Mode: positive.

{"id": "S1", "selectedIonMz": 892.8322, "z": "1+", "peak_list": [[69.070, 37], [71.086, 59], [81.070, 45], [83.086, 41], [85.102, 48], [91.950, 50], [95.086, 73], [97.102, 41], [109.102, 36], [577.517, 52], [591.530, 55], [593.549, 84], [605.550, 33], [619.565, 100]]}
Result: [M+NH4]+ of TG 53:1, C56H106O6 (rule-based lipid annotation). tR 21.7 min. Collision energy 27.5.
Fragment ions: 69.070: C5H9+; 71.086: C5H11+; 81.070: C6H9+; 83.086: C6H11+; 85.102: C6H13+; 95.086: C7H11+; 97.102: C7H13+; 109.102: C8H13+; 577.517: C37H69O4+; 593.549: C38H73O4+; 605.550: C39H73O4+; 619.565: C40H75O4+

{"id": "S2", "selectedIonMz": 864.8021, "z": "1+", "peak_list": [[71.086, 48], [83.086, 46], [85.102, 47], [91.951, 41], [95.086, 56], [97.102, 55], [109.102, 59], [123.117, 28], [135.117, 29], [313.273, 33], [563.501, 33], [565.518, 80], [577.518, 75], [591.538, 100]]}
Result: triacylglycerol; TG 51:1; C54H102O6; [M+NH4]+. tR 21.4 min. Collision energy 27.5.
Fragment ions: 71.086: C5H11+; 83.086: C6H11+; 85.102: C6H13+; 95.086: C7H11+; 97.102: C7H13+; 109.102: C8H13+; 123.117: C9H15+; 135.117: C10H15+; 313.273: C19H37O3+; 563.501: C36H67O4+; 565.518: C36H69O4+; 577.518: C37H69O4+; 591.538: C38H71O4+

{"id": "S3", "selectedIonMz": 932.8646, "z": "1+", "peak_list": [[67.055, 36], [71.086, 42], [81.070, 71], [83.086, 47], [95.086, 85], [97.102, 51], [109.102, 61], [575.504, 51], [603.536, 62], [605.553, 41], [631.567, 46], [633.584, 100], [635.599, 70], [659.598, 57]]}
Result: [M+NH4]+ of TG 56:2, C59H110O6 (rule-based lipid annotation). tR 21.7 min. Collision energy 27.5.
Fragment ions: 67.055: C5H7+; 71.086: C5H11+; 81.070: C6H9+; 83.086: C6H11+; 95.086: C7H11+; 97.102: C7H13+; 109.102: C8H13+; 575.504: C37H67O4+; 603.536: C39H71O4+; 605.553: C39H73O4+; 631.567: C41H75O4+; 633.584: C41H77O4+; 635.599: C41H79O4+; 659.598: C43H79O4+

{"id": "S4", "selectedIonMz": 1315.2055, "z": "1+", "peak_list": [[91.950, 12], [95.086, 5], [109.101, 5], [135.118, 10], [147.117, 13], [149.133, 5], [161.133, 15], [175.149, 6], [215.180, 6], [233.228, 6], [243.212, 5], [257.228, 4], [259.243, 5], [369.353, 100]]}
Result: Lipid CE 18:2 (C45H76O2, [2M+NH4]+); chains and positions are not fixed. Another ion of the same compound would help confirm this. (p = 0.91). tR 21.6 min. Collision energy 27.5.
Fragment ions: 95.086: C7H11+; 109.101: C8H13+; 135.118: C10H15+; 147.117: C11H15+; 149.133: C11H17+; 161.133: C12H17+; 175.149: C13H19+; 215.180: C16H23+; 233.228: C17H29+; 243.212: C18H27+; 257.228: C19H29+; 259.243: C19H31+; 369.353: C27H45+

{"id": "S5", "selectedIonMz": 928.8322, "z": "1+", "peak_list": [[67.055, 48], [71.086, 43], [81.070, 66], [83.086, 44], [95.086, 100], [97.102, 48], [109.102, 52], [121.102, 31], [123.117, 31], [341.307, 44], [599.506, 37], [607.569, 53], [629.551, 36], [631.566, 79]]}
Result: [M+NH4]+ of TG 56:4, C59H106O6 (rule-based lipid annotation). Only the total of carbons and double bonds is known. tR 21.3 min. Collision energy 27.5.
Fragment ions: 67.055: C5H7+; 71.086: C5H11+; 81.070: C6H9+; 83.086: C6H11+; 95.086: C7H11+; 97.102: C7H13+; 109.102: C8H13+; 121.102: C9H13+; 123.117: C9H15+; 341.307: C21H41O3+; 599.506: C39H67O4+; 607.569: C39H75O4+; 629.551: C41H73O4+; 631.566: C41H75O4+

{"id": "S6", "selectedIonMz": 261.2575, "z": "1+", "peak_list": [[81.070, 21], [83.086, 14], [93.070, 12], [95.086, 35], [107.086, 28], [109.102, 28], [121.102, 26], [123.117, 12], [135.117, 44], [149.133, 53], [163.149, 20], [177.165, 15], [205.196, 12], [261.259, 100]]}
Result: The ion is C19H33+. Class: Unsaturated hydrocarbons. (p = 1.00). tR 21.6 min. Collision energy 27.5.
Fragment ions: 81.070: C6H9+; 83.086: C6H11+; 93.070: C7H9+; 95.086: C7H11+; 107.086: C8H11+; 109.102: C8H13+; 121.102: C9H13+; 123.117: C9H15+; 135.117: C10H15+; 149.133: C11H17+; 163.149: C12H19+ (loss of C7H14); 177.165: C13H21+ (loss of C6H12); 205.196: C15H25+ (loss of C4H8); 261.259: precursor

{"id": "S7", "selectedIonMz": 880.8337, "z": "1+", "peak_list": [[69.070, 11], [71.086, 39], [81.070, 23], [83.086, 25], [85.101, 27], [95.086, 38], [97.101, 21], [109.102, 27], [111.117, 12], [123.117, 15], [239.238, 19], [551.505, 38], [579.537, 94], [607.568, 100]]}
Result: triacylglycerol; TG 52:0; C55H106O6; [M+NH4]+. tR 21.8 min. Collision energy 27.5.
Fragment ions: 69.070: C5H9+; 71.086: C5H11+; 81.070: C6H9+; 83.086: C6H11+; 85.101: C6H13+; 95.086: C7H11+; 97.101: C7H13+; 109.102: C8H13+; 111.117: C8H15+; 123.117: C9H15+; 239.238: C16H31O+; 551.505: C35H67O4+; 579.537: C37H71O4+; 607.568: C39H75O4+

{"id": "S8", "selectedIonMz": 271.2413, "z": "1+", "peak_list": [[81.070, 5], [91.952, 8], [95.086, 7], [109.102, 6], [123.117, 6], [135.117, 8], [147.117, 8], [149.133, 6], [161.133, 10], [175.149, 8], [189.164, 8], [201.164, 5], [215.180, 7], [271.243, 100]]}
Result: The ion is C20H31+. (p = 1.00). tR 21.6 min. Collision energy 27.5.
Fragment ions: 81.070: C6H9+; 95.086: C7H11+; 109.102: C8H13+; 123.117: C9H15+; 135.117: C10H15+; 147.117: C11H15+; 149.133: C11H17+; 161.133: C12H17+; 175.149: C13H19+ (loss of C7H12); 189.164: C14H21+ (loss of C6H10); 201.164: C15H21+ (loss of C5H10); 215.180: C16H23+ (loss of C4H8); 271.243: precursor

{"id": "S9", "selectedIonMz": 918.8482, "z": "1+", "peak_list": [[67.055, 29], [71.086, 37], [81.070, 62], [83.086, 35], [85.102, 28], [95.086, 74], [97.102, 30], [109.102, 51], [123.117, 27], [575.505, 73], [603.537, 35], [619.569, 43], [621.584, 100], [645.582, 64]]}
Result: Lipid: TG 55:2 (C58H108O6, [M+NH4]+). Sum composition; the individual chains are not resolved. tR 21.6 min. Collision energy 27.5.
Fragment ions: 67.055: C5H7+; 71.086: C5H11+; 81.070: C6H9+; 83.086: C6H11+; 85.102: C6H13+; 95.086: C7H11+; 97.102: C7H13+; 109.102: C8H13+; 123.117: C9H15+; 575.505: C37H67O4+; 603.537: C39H71O4+; 619.569: C40H75O4+; 621.584: C40H77O4+; 645.582: C42H77O4+

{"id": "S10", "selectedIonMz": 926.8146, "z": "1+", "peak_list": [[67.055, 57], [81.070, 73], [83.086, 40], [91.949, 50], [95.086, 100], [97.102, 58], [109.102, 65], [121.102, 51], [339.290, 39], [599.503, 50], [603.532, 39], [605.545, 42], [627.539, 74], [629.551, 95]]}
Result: Lipid: TG 56:5 (C59H104O6, [M+NH4]+). tR 21.3 min. Collision energy 27.5.
Fragment ions: 67.055: C5H7+; 81.070: C6H9+; 83.086: C6H11+; 95.086: C7H11+; 97.102: C7H13+; 109.102: C8H13+; 121.102: C9H13+; 339.290: C21H39O3+; 599.503: C39H67O4+; 603.532: C39H71O4+; 627.539: C41H71O4+; 629.551: C41H73O4+

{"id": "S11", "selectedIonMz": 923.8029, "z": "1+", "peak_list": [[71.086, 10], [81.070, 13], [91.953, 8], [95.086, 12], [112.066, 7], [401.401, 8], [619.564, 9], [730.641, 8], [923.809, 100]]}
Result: Best ion formula, uncertain: C58H108NaO6+. tR 21.5 min. Collision energy 27.5.
Fragment ions: 71.086: C5H11+; 81.070: C6H9+; 95.086: C7H11+; 401.401: C25H53O3+; 923.809: precursor

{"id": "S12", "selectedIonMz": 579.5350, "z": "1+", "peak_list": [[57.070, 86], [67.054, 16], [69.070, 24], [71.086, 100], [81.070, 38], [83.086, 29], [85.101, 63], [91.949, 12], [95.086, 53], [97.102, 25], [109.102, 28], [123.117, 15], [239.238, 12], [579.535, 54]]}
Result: The ion is C37H71O4+. Class: Glycerolipids. (p = 1.00) Possibly an in-source product of S7. tR 21.7 min. Collision energy 27.5.
Fragment ions: 57.070: C4H9+; 67.054: C5H7+; 69.070: C5H9+; 71.086: C5H11+; 81.070: C6H9+; 83.086: C6H11+; 85.101: C6H13+; 95.086: C7H11+; 97.102: C7H13+; 109.102: C8H13+; 123.117: C9H15+; 239.238: C16H31O+; 579.535: precursor

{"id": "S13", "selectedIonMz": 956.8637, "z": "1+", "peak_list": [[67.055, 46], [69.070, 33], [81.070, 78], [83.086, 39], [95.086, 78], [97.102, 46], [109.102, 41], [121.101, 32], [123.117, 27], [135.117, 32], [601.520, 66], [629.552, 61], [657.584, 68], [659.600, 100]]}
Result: [M+NH4]+ of TG 58:4, C61H110O6 (rule-based lipid annotation). tR 21.4 min. Collision energy 27.5.
Fragment ions: 67.055: C5H7+; 69.070: C5H9+; 81.070: C6H9+; 83.086: C6H11+; 95.086: C7H11+; 97.102: C7H13+; 109.102: C8H13+; 121.101: C9H13+; 123.117: C9H15+; 135.117: C10H15+; 601.520: C39H69O4+; 629.552: C41H73O4+; 657.584: C43H77O4+; 659.600: C43H79O4+

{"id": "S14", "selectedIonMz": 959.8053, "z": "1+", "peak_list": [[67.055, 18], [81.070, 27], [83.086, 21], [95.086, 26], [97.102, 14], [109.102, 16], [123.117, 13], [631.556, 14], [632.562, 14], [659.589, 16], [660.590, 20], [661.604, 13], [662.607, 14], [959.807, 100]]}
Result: Best ion formula, uncertain: C61H108NaO6+. tR 21.4 min. Collision energy 27.5.
Fragment ions: 67.055: C5H7+; 81.070: C6H9+; 83.086: C6H11+; 95.086: C7H11+; 97.102: C7H13+; 109.102: C8H13+; 123.117: C9H15+; 959.807: precursor

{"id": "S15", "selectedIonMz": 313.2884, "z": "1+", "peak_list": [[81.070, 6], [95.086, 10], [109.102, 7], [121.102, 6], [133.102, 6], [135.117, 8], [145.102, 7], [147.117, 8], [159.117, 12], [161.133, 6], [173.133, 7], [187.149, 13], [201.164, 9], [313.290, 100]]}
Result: The ion is C23H37+. (p = 0.90). tR 21.5 min. Collision energy 27.5.
Fragment ions: 81.070: C6H9+; 95.086: C7H11+; 109.102: C8H13+; 121.102: C9H13+; 133.102: C10H13+; 135.117: C10H15+; 145.102: C11H13+; 147.117: C11H15+; 159.117: C12H15+; 161.133: C12H17+; 173.133: C13H17+; 187.149: C14H19+; 201.164: C15H21+; 313.290: precursor

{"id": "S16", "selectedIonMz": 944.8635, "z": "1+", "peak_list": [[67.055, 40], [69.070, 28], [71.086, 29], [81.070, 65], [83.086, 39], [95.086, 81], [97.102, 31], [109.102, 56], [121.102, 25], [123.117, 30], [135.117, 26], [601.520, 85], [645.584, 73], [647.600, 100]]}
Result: Level 3: TG 57:3 | C60H110O6 | [M+NH4]+. tR 21.7 min. Collision energy 27.5.
Fragment ions: 67.055: C5H7+; 69.070: C5H9+; 71.086: C5H11+; 81.070: C6H9+; 83.086: C6H11+; 95.086: C7H11+; 97.102: C7H13+; 109.102: C8H13+; 121.102: C9H13+; 123.117: C9H15+; 135.117: C10H15+; 601.520: C39H69O4+; 645.584: C42H77O4+; 647.600: C42H79O4+

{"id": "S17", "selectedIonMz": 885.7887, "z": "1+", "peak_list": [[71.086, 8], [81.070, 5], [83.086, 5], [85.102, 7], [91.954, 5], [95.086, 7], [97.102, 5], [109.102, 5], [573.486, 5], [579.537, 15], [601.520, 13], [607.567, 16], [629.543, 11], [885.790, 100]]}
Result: Best ion formula, uncertain: C55H106NaO6+. tR 21.7 min. Collision energy 27.5.
Fragment ions: 71.086: C5H11+; 81.070: C6H9+; 83.086: C6H11+; 85.102: C6H13+; 95.086: C7H11+; 97.102: C7H13+; 109.102: C8H13+; 573.486: C35H66NaO4+; 601.520: C37H70NaO4+; 885.790: precursor

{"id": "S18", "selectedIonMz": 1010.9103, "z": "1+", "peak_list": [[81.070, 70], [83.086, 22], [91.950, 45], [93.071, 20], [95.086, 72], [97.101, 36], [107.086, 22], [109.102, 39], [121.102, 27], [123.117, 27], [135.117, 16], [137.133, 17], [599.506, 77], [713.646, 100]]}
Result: [M+NH4]+ of TG 62:5, C65H116O6 (rule-based lipid annotation). Sum composition; the individual chains are not resolved. tR 21.8 min. Collision energy 27.5.
Fragment ions: 81.070: C6H9+; 83.086: C6H11+; 93.071: C7H9+; 95.086: C7H11+; 97.101: C7H13+; 107.086: C8H11+; 109.102: C8H13+; 121.102: C9H13+; 123.117: C9H15+; 135.117: C10H15+; 137.133: C10H17+; 599.506: C39H67O4+; 713.646: C47H85O4+

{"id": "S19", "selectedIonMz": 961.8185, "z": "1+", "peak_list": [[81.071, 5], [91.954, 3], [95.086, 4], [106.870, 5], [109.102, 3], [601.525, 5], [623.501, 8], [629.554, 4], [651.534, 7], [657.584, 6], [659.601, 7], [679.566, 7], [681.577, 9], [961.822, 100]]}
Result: Best ion formula, uncertain: C61H110NaO6+. tR 21.4 min. Collision energy 27.5.
Fragment ions: 81.071: C6H9+; 95.086: C7H11+; 109.102: C8H13+; 601.525: C39H69O4+; 681.577: C43H78NaO4+; 961.822: precursor

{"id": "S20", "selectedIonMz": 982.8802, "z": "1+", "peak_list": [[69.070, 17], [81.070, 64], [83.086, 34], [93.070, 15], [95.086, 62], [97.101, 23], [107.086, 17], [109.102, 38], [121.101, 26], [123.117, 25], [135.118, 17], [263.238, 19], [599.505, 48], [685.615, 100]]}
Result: Level 3: TG 60:5 | C63H112O6 | [M+NH4]+. tR 21.5 min. Collision energy 27.5.
Fragment ions: 69.070: C5H9+; 81.070: C6H9+; 83.086: C6H11+; 93.070: C7H9+; 95.086: C7H11+; 97.101: C7H13+; 107.086: C8H11+; 109.102: C8H13+; 121.101: C9H13+; 123.117: C9H15+; 135.118: C10H15+; 263.238: C18H31O+; 599.505: C39H67O4+; 685.615: C45H81O4+

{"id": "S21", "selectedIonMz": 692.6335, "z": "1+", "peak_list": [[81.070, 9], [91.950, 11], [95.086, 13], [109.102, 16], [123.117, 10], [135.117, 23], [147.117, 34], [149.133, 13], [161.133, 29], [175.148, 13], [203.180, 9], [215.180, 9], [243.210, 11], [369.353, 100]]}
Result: cholesteryl ester; CE 20:3; C47H78O2; [M+NH4]+. tR 21.6 min. Collision energy 27.5.
Fragment ions: 81.070: C6H9+; 95.086: C7H11+; 109.102: C8H13+; 123.117: C9H15+; 135.117: C10H15+; 147.117: C11H15+; 149.133: C11H17+; 161.133: C12H17+; 175.148: C13H19+; 203.180: C15H23+; 215.180: C16H23+; 243.210: C18H27+; 369.353: C27H45+

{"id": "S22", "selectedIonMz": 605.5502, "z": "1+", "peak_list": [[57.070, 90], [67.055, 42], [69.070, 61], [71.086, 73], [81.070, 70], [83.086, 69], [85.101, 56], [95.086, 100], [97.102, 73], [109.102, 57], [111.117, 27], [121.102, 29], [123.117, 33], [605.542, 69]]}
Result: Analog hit: DG 34:1 | [M+H-H2O]+ | delta +28.0313 | +C2H4. That gives C39H73O4+. Reads as C2H4 more (chain two carbons longer, or two methyls). The link is tentative. tR 21.7 min. Collision energy 27.5.
Fragment ions: 57.070: C4H9+; 67.055: C5H7+; 69.070: C5H9+; 71.086: C5H11+; 81.070: C6H9+; 83.086: C6H11+; 85.101: C6H13+; 95.086: C7H11+; 97.102: C7H13+; 109.102: C8H13+; 111.117: C8H15+; 121.102: C9H13+; 123.117: C9H15+

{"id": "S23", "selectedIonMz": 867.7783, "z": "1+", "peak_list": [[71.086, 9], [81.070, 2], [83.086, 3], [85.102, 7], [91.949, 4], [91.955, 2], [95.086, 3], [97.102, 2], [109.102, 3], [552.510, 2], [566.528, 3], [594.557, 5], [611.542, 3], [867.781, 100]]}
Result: Best ion formula, uncertain: C55H104NaO5+. tR 21.7 min. Collision energy 27.5.
Fragment ions: 71.086: C5H11+; 81.070: C6H9+; 83.086: C6H11+; 85.102: C6H13+; 95.086: C7H11+; 97.102: C7H13+; 109.102: C8H13+; 611.542: C39H72NaO3+; 867.781: precursor

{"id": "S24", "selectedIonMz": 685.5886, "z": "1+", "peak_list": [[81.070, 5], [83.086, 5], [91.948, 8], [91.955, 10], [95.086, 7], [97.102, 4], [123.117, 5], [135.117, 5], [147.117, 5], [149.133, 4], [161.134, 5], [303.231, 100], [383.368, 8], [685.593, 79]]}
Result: C46H78NaO2+; most likely C46H78O2 as [M+Na]+. No structure assigned. Class: Steroids and steroid derivatives. (p = 0.98). tR 21.7 min. Collision energy 27.5.
Candidates for C46H78O2 [M+Na]+, with the chance of each: SE 28:1/18:2, CCCCCC=CCC=CCCCCCCCC(=O)OC1CCC2(C)C(=CCC3C2CCC2(C)C(C(C)CCC(C)C(C)C)CCC32)C1: 0.30; CCCCCC=CCC=CCCCCCCCC(=O)OC1CCC2(C)C(=CCC3(C)C2CCC2(C)C(C(C)CCCC(C)C)CCC23)C1: 0.09; CCCCCC=CCC=CCCCCCCCC(=O)OC1CCC2(C)C(=CCC3C2CCC2(C)C(C(C)CCCCC(C)C)CCC32)C1: 0.05; not listed: 0.56
Fragment ions: 81.070: C6H9+; 83.086: C6H11+; 95.086: C7H11+; 97.102: C7H13+; 123.117: C9H15+; 135.117: C10H15+; 147.117: C11H15+; 161.134: C12H17+; 685.593: precursor

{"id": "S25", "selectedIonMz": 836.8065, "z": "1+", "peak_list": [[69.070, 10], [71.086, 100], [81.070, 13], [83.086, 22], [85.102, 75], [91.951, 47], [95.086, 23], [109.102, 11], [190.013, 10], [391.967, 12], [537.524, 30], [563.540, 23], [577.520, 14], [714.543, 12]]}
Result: C53H106NO5+; most likely C53H102O5 as [M+NH4]+. No structure assigned. Class: Glycerolipids. (p = 0.93). tR 21.6 min. Collision energy 27.5.
Fragment ions: 69.070: C5H9+; 71.086: C5H11+; 81.070: C6H9+; 83.086: C6H11+; 85.102: C6H13+; 95.086: C7H11+; 109.102: C8H13+; 537.524: C35H69O3+; 563.540: C37H71O3+

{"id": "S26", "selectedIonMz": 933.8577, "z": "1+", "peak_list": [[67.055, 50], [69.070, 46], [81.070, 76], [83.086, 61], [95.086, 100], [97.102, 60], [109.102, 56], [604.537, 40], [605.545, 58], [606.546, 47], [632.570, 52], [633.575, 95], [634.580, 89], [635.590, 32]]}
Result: The ion is C58H113N2O6+. Another ion of the same compound would help confirm this. (p = 0.96). tR 21.4 min. Collision energy 27.5.
Fragment ions: 67.055: C5H7+; 69.070: C5H9+; 81.070: C6H9+; 83.086: C6H11+; 95.086: C7H11+; 97.102: C7H13+; 109.102: C8H13+; 605.545: C34H73N2O6+; 606.546: C38H72NO4+; 633.575: C36H77N2O6+; 634.580: C40H76NO4+

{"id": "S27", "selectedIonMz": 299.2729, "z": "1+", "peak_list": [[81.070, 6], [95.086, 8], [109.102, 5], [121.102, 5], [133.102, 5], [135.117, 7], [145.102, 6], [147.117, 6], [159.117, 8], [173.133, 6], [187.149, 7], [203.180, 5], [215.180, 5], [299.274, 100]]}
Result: The ion is C22H35+. (p = 0.98). tR 21.5 min. Collision energy 27.5.
Fragment ions: 81.070: C6H9+; 95.086: C7H11+; 109.102: C8H13+; 121.102: C9H13+; 133.102: C10H13+; 135.117: C10H15+; 145.102: C11H13+; 147.117: C11H15+; 159.117: C12H15+; 173.133: C13H17+; 187.149: C14H19+; 203.180: C15H23+ (loss of C7H12); 215.180: C16H23+ (loss of C6H12); 299.274: precursor

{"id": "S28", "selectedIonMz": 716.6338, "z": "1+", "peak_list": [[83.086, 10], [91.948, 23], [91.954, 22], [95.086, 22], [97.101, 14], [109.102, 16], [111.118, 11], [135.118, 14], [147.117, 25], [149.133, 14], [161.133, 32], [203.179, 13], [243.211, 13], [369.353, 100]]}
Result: Lipid: CE 22:5 (C49H78O2, [M+NH4]+). The chain is known only by its carbons and double bonds. tR 21.5 min. Collision energy 27.5.
Fragment ions: 83.086: C6H11+; 95.086: C7H11+; 97.101: C7H13+; 109.102: C8H13+; 111.118: C8H15+; 135.118: C10H15+; 147.117: C11H15+; 149.133: C11H17+; 161.133: C12H17+; 203.179: C15H23+; 243.211: C18H27+; 369.353: C27H45+

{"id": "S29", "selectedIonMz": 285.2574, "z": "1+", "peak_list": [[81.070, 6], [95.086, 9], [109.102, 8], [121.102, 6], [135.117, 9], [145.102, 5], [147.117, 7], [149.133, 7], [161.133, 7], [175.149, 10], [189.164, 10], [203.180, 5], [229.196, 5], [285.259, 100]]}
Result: The ion is C21H33+. (p = 0.99). tR 21.5 min. Collision energy 27.5.
Fragment ions: 81.070: C6H9+; 95.086: C7H11+; 109.102: C8H13+; 121.102: C9H13+; 135.117: C10H15+; 145.102: C11H13+; 147.117: C11H15+; 149.133: C11H17+; 161.133: C12H17+; 175.149: C13H19+; 189.164: C14H21+ (loss of C7H12); 203.180: C15H23+ (loss of C6H10); 229.196: C17H25+ (loss of C4H8); 285.259: precursor

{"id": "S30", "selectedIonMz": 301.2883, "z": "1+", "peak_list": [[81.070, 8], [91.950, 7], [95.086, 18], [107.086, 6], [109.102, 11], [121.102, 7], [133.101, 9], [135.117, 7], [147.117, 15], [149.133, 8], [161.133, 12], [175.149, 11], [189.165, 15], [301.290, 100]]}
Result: The ion is C22H37+. (p = 0.97). tR 21.6 min. Collision energy 27.5.
Fragment ions: 81.070: C6H9+; 95.086: C7H11+; 107.086: C8H11+; 109.102: C8H13+; 121.102: C9H13+; 133.101: C10H13+; 135.117: C10H15+; 147.117: C11H15+; 149.133: C11H17+; 161.133: C12H17+; 175.149: C13H19+; 189.165: C14H21+; 301.290: precursor

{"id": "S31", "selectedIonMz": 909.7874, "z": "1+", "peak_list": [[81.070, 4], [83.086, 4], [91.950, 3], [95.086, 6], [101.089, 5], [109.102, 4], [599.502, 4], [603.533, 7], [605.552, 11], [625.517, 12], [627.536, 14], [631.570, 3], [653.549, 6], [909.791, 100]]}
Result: C57H106NaO6+; most likely C57H106O6 as [M+Na]+. No structure assigned. (p = 0.93). tR 21.4 min. Collision energy 27.5.
Fragment ions: 81.070: C6H9+; 83.086: C6H11+; 95.086: C7H11+; 109.102: C8H13+; 625.517: C39H70NaO4+; 653.549: C41H74NaO4+; 909.791: precursor

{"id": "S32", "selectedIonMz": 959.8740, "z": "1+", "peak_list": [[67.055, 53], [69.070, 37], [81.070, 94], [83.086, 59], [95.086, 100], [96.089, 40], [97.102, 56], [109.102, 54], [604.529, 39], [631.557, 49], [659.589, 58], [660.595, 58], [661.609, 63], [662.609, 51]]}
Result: The ion is C60H115N2O6+. Another ion of the same compound would help confirm this. (p = 0.97). tR 21.4 min. Collision energy 27.5.
Fragment ions: 67.055: C5H7+; 69.070: C5H9+; 81.070: C6H9+; 83.086: C6H11+; 95.086: C7H11+; 97.102: C7H13+; 109.102: C8H13+; 604.529: C38H70NO4+; 660.595: C42H78NO4+; 662.609: C42H80NO4+

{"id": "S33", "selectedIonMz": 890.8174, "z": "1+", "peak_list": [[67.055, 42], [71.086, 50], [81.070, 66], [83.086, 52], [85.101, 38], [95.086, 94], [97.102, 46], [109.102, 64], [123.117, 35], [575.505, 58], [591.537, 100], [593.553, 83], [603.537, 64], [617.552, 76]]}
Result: [M+NH4]+ of TG 53:2, C56H104O6 (rule-based lipid annotation). Sum composition; the individual chains are not resolved. tR 21.3 min. Collision energy 27.5.
Fragment ions: 67.055: C5H7+; 71.086: C5H11+; 81.070: C6H9+; 83.086: C6H11+; 85.101: C6H13+; 95.086: C7H11+; 97.102: C7H13+; 109.102: C8H13+; 123.117: C9H15+; 575.505: C37H67O4+; 591.537: C38H71O4+; 593.553: C38H73O4+; 603.537: C39H71O4+; 617.552: C40H73O4+

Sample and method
Source: Mus musculus
Instrument: Thermo Q Exactive Orbitrap
Material: blood plasma
Medium: control diet
Treatment: dimethyl fumarate
Sample: diet: ctrl; chromatography: Reversed phase; Thermo Acclaim C30 (150 x 2.1mm,3um); sample source: Plasma
Project: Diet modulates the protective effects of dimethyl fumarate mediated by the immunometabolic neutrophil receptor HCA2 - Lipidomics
